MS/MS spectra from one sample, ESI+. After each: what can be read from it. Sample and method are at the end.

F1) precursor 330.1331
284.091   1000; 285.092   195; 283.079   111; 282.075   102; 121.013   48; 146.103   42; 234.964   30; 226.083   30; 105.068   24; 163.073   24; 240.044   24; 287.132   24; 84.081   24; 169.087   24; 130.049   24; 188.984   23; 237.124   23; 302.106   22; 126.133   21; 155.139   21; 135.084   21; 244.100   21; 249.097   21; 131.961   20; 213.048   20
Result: Ion C18H20NO5+, likely [M+H]+ of C18H19NO5; structure open. Confidence 0.92. tR 4.3 min.
Fragment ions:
121.013 = C3H5O5+
282.075 = C16H12NO4+
284.091 = C16H14NO4+

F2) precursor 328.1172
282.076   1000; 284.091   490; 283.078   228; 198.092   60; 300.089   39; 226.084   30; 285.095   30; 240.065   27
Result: Ion C18H18NO5+, likely [M+H]+ of C18H17NO5; structure open. Confidence 0.73. tR 4.5 min.
Fragment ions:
198.092 = C13H12NO+
282.076 = C16H12NO4+
284.091 = C16H14NO4+

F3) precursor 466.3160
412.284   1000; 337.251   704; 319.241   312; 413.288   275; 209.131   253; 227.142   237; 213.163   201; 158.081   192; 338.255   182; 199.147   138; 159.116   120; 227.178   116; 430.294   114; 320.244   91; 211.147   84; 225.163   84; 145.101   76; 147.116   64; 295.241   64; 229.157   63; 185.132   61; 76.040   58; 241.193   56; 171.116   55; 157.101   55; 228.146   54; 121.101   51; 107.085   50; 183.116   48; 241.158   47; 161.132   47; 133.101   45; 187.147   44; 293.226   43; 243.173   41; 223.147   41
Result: glycocholic acid, C26H43NO6, [M+H]+, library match (level 2). SMILES CC(CCC(=O)NCC(=O)O)C1CCC2C3C(O)CC4CC(O)CCC4(C)C3CC(O)C12C. (Steroids and steroid derivatives). tR 4.6 min.
Fragment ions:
76.040 = C2H6NO2+
107.085 = C8H11+
121.101 = C9H13+
133.101 = C10H13+
145.101 = C11H13+
147.116 = C11H15+
157.101 = C12H13+
158.081 = C7H12NO3+ (piece *C(C)CCC(=O)NCC(=O)O)
159.116 = C12H15+
161.132 = C12H17+
171.116 = C13H15+
183.116 = C14H15+
185.132 = C14H17+
187.147 = C14H19+
199.147 = C15H19+
209.131 = C16H17+
211.147 = C16H19+
213.163 = C16H21+
223.147 = C17H19+
225.163 = C17H21+
227.142 = C16H19O+
227.178 = C17H23+
241.158 = C17H21O+
241.193 = C18H25+
243.173 = C17H23O+
319.241 = C24H31+
337.251 = C24H33O+
412.284 = C26H38NO3+
430.294 = C26H40NO4+

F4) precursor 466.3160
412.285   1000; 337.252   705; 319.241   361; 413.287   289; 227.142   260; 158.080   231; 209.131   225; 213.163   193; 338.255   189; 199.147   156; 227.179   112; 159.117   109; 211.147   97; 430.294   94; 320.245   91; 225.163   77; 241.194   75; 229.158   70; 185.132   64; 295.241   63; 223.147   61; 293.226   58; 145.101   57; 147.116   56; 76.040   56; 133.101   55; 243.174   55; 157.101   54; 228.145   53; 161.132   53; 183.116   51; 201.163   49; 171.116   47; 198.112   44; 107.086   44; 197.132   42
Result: Level 2: glycocholic acid | C26H43NO6 | [M+H]+ | CC(CCC(=O)NCC(=O)O)C1CCC2C3C(O)CC4CC(O)CCC4(C)C3CC(O)C12C Ambiguous: glycohyocholic acid (CC(CCC(=O)NCC(=O)O)C1CCC2C3C(O)C(O)C4CC(O)CCC4(C)C3CCC12C) fits too. Compound class: Steroids and steroid derivatives. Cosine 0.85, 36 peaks. tR 4.6 min.
Fragment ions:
76.040 = C2H6NO2+
107.086 = C8H11+
133.101 = C10H13+
145.101 = C11H13+
147.116 = C11H15+
157.101 = C12H13+
158.080 = C7H12NO3+
159.117 = C12H15+
161.132 = C12H17+
171.116 = C13H15+
183.116 = C14H15+
185.132 = C14H17+
197.132 = C15H17+
199.147 = C15H19+
201.163 = C15H21+
209.131 = C16H17+
211.147 = C16H19+
213.163 = C16H21+
223.147 = C17H19+
225.163 = C17H21+
227.142 = C16H19O+
227.179 = C17H23+
241.194 = C18H25+
243.174 = C17H23O+
319.241 = C24H31+
337.252 = C24H33O+
412.285 = C26H38NO3+
430.294 = C26H40NO4+

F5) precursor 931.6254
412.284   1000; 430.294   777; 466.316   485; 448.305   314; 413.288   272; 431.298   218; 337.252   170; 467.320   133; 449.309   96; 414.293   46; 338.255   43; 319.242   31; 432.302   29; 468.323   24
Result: Ion formula C52H87N2O12+; adduct and structure open. Likely class: Steroids and steroid derivatives. Confidence 1.00. tR 4.6 min.
Fragment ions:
337.252 = C24H33O+
412.284 = C26H38NO3+
430.294 = C26H40NO4+
448.305 = C26H42NO5+
466.316 = C26H44NO6+

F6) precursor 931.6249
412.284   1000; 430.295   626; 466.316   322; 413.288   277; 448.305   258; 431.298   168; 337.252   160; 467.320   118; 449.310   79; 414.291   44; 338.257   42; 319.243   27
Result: Ion formula C52H87N2O12+; adduct and structure open. Likely class: Steroids and steroid derivatives. Confidence 1.00. tR 4.7 min.
Possible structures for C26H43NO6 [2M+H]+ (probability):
glycocholic acid, CC(CCC(=O)NCC(=O)O)C1CCC2C3C(O)CC4CC(O)CCC4(C)C3CC(O)C12C (30%)
none of these (70%)
Fragment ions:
337.252 = C24H33O+
412.284 = C26H38NO3+
430.295 = C26H40NO4+
448.305 = C26H42NO5+
466.316 = C26H44NO6+

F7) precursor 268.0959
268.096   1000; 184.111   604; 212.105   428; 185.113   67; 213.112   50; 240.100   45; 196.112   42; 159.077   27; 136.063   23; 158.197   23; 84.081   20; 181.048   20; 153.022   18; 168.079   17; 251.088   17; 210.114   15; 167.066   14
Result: Ion formula C16H14NO3+; adduct and structure open. Likely class: Coumarins and derivatives. Confidence 0.99. tR 5.5 min.
Possible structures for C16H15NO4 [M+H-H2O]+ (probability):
Coumarin 343, O=C(O)c1cc2cc3c4c(c2oc1=O)CCCN4CCC3 (30%)
none of these (70%)
Fragment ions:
184.111 = C13H14N+
196.112 = C14H14N+
212.105 = C14H14NO+
240.100 = C15H14NO2+
268.096 = C16H14NO3+ (precursor)

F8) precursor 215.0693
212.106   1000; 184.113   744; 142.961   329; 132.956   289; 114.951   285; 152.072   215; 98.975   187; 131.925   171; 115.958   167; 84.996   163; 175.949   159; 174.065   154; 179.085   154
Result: No annotation. tR 5.7 min.

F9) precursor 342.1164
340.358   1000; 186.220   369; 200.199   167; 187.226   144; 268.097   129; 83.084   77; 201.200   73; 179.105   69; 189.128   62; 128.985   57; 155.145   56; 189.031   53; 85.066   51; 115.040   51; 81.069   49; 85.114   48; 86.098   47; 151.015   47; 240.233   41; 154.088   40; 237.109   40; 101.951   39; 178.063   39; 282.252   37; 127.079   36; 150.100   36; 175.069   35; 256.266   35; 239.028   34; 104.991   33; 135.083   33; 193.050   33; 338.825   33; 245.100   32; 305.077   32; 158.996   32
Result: No confident match or formula. tR 5.7 min.

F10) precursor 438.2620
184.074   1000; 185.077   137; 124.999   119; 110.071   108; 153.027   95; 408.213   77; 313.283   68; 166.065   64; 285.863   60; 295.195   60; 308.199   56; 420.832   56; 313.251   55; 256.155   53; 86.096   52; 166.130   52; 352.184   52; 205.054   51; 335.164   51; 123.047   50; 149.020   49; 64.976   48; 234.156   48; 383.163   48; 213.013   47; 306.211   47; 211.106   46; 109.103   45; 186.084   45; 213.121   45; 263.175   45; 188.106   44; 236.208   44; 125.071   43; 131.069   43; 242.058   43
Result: Not annotated. tR 6.0 min.

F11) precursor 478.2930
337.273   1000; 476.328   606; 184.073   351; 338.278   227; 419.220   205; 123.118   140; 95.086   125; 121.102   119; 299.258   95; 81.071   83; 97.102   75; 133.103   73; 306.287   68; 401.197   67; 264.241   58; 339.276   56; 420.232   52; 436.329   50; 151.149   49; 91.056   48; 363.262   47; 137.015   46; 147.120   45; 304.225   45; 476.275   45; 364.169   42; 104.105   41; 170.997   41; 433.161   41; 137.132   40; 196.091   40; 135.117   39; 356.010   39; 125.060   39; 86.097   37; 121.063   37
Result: Ion formula C23H45NO7P+; adduct and structure open. Likely class: Glycerophospholipids. Confidence 0.91. tR 6.2 min.
Fragment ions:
81.071 = C6H9+
95.086 = C7H11+
97.102 = C7H13+
123.118 = C9H15+
137.132 = C10H17+
184.073 = C5H15NO4P+
299.258 = C18H35O3+
337.273 = C21H37O3+
419.220 = C20H36O7P+

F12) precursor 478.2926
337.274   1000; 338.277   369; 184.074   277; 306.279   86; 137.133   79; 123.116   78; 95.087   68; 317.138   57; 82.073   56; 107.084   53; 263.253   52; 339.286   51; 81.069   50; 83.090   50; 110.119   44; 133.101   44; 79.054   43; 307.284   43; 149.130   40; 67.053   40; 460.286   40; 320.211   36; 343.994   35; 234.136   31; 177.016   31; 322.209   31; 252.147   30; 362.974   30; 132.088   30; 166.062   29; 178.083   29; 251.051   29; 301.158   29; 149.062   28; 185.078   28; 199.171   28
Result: Ion formula C23H45NO7P+; adduct and structure open. Likely class: Glycerophospholipids. Confidence 0.99. tR 6.2 min.
Fragment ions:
79.054 = C6H7+
81.069 = C6H9+
123.116 = C9H15+
133.101 = C10H13+
184.074 = C12H10NO+
306.279 = C20H36NO+
337.274 = C21H37O3+

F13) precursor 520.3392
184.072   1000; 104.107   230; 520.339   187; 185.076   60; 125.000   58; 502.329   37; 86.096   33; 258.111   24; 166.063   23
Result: lysophosphatidylcholine; LPC 18:2; C26H50NO7P; [M+H]+. tR 6.3 min.
Fragment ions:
104.107 = C5H14NO+
125.000 = C2H6O4P+
184.072 = C5H15NO4P+
520.339 = C26H51NO7P+ (precursor)

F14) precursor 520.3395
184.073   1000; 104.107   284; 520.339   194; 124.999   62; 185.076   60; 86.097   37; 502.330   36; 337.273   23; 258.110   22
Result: [M+H]+ of LPC 18:2, C26H50NO7P (rule-based lipid annotation). The chain is known only by its carbons and double bonds. tR 6.3 min.
Fragment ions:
104.107 = C5H14NO+
124.999 = C2H6O4P+
184.073 = C5H15NO4P+
520.339 = C26H51NO7P+ (precursor)

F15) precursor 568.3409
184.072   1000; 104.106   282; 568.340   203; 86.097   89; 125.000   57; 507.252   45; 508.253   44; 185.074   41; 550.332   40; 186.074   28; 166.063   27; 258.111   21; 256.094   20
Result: Lipid: LPC 22:6 (C30H50NO7P, [M+H]+). tR 6.4 min.
Fragment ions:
86.097 = C5H12N+
104.106 = C5H14NO+
125.000 = C2H6O4P+
184.072 = C5H15NO4P+
550.332 = C30H49NO6P+

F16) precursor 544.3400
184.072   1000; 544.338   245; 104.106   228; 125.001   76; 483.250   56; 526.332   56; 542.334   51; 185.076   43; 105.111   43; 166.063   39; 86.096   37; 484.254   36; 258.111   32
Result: Fragments are those of a lysophosphatidylcholine. Mass fits LPC 20:4, C28H50NO7P, as [M+H]+. tR 6.4 min.
Fragment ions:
104.106 = C5H14NO+
184.072 = C5H15NO4P+

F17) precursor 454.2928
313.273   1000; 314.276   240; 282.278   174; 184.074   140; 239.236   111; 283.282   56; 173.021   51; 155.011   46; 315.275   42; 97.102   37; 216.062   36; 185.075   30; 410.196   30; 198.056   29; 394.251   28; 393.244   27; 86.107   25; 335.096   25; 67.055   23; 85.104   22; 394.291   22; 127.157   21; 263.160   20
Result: Ion formula C21H45NO7P+; adduct and structure open. Likely class: Glycerophospholipids. Confidence 1.00. tR 6.5 min.
Fragment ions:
155.011 = C3H8O5P+
173.021 = C3H10O6P+
184.074 = C5H15NO4P+
239.236 = C16H31O+
282.278 = C18H36NO+
313.273 = C19H37O3+

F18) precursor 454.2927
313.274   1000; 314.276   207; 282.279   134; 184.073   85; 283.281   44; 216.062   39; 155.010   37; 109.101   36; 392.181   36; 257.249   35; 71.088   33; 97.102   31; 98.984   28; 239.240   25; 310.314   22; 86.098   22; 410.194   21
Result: Ion formula C21H45NO7P+; adduct and structure open. Likely class: Glycerophospholipids. Confidence 1.00. tR 6.5 min.
Fragment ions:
184.073 = C5H15NO4P+
282.279 = C18H36NO+
313.274 = C19H37O3+

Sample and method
Instrument: impact
Preparation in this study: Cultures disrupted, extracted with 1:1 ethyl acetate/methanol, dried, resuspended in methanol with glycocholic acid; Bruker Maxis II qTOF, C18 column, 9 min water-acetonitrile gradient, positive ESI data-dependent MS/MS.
Setting: static 24-well plate, 37 C
Time: 72 h
Run type: medium control
Medium: Cordwell artificial sputum medium
Project: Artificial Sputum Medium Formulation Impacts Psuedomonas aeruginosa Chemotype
Keywords: artificial sputum medium, ASM, Biofilm
Repository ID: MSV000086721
